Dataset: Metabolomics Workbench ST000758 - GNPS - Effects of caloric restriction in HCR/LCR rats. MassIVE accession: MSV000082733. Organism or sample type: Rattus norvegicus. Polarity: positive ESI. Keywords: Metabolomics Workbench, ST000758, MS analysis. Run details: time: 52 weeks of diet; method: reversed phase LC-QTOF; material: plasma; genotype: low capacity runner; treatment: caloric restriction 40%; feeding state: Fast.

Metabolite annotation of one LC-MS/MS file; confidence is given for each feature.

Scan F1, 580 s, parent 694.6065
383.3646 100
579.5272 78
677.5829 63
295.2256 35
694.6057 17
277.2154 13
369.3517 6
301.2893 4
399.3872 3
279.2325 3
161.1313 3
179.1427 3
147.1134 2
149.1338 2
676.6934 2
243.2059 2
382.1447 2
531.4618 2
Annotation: Peaks explained: 677.5829 C46H77O3+, 383.3646 C28H47+. Ion C46H80NO3+, likely [M+NH4]+ of C46H76O3; structure open. Likely class: Steroids and steroid derivatives. Confidence 0.98.
Chance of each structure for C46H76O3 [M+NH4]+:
  CCCCCc1oc(CCCCCCC(=O)OC2CCC3(C)C(=CCC4C3CCC3(C)C(C(C)CCCCC(C)C)CCC43)C2)c(C)c1C (in silico), p=0.11
  CCCCCCc1cc(C)c(CCCCCCC(=O)OC2CCC3(C)C(=CCC4C3CCC3(C)C(C(C)CCCCC(C)C)CCC43)C2)o1 (in silico), p=0.04
  something else, p=0.85

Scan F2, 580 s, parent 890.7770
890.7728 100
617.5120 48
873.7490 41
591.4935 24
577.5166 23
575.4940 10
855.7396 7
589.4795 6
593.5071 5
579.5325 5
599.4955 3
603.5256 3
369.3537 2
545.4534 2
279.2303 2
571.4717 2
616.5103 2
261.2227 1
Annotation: Peaks explained: 873.7490 C55H101O7+, 855.7396 C55H99O6+, 617.5120 C39H69O5+, 591.4935 C37H67O5+, 589.4795 C37H65O5+, 577.5166 C37H69O4+. The ion is C55H104NO7+. Likely class: Glycerolipids. Confidence 0.99.

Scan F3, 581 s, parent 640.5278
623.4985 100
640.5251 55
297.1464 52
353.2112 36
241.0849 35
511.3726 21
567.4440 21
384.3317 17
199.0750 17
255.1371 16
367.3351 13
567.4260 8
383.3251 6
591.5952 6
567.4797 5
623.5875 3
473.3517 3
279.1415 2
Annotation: Main product ions: 623.4985 C41H67O4+, 567.4440 C37H59O4+, 297.1464 C19H21O3+, 241.0849 C15H13O3+. Ion C41H70NO4+, likely [M+NH4]+ of C41H66O4; structure open. Confidence 0.95.

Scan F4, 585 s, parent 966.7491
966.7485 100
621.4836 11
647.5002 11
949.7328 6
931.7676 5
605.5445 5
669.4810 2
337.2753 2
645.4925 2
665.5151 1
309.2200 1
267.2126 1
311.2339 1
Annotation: Fragments: 647.5002 C43H67O4+, 621.4836 C41H65O4+. Lipid: TG 60:13 (C63H96O6, [M+NH4]+). Sum composition; the individual chains are not resolved.

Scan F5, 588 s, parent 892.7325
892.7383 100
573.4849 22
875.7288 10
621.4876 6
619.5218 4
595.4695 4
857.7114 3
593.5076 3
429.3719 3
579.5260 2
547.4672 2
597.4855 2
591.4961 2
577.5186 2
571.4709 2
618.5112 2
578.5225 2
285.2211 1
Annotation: Peaks explained: 621.4876 C41H65O4+, 597.4855 C39H65O4+, 595.4695 C39H63O4+, 573.4849 C37H65O4+, 547.4672 C35H63O4+, 429.3719 C29H49O2+. The ion is C57H98NO6+. Likely class: Glycerolipids. Confidence 0.91.

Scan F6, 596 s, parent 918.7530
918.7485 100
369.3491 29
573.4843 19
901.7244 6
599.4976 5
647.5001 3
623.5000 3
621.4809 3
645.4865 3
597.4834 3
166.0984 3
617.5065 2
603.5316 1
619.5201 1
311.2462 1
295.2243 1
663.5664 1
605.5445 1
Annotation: Fragment formulas: 901.7244 C59H97O6+, 647.5001 C43H67O4+, 645.4865 C43H65O4+, 623.5000 C41H67O4+, 573.4843 C37H65O4+, 369.3491 C27H45+. Ion formula probably C59H100NO6+.

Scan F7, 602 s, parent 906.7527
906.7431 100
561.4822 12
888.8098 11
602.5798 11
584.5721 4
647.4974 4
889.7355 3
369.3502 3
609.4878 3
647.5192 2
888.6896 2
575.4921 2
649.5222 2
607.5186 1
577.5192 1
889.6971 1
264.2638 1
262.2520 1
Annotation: Fragment formulas: 647.4974 C43H67O4+, 369.3502 C27H45+. triacylglycerol; TG 55:8; C58H96O6; [M+NH4]+. Only the total of carbons and double bonds is known.

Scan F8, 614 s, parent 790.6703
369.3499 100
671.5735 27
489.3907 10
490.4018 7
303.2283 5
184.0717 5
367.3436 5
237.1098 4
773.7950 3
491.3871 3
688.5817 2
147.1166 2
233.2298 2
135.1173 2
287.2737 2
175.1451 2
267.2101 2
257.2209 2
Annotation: Unknown.

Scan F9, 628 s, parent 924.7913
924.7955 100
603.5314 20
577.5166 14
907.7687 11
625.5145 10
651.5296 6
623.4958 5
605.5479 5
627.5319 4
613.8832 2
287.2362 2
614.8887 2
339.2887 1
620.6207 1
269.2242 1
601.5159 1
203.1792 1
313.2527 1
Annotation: Main product ions: 603.5314 C39H71O4+, 577.5166 C37H69O4+. The ion is C59H106NO6+. Likely class: Glycerolipids. Confidence 1.00.

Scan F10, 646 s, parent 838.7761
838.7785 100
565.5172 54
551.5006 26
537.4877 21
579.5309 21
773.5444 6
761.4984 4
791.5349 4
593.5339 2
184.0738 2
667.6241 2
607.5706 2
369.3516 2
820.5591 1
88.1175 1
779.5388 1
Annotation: Peaks explained: 565.5172 C36H69O4+, 551.5006 C35H67O4+. Ion formula probably C52H104NO6+.

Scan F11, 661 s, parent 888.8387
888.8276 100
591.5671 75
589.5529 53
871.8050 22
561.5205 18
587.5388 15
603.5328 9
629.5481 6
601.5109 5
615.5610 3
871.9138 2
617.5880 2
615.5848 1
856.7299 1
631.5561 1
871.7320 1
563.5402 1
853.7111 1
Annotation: Fragments: 591.5671 C39H75O3+, 589.5529 C39H73O3+. Ion formula probably C57H110NO5+.

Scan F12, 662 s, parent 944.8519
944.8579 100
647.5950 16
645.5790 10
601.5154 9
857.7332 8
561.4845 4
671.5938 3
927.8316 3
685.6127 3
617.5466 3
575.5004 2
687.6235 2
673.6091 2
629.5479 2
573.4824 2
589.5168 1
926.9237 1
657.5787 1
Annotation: Fragments: 647.5950 C42H79O4+, 645.5790 C42H77O4+, 601.5154 C39H69O4+, 561.4845 C36H65O4+. Ion formula probably C60H114NO6+.
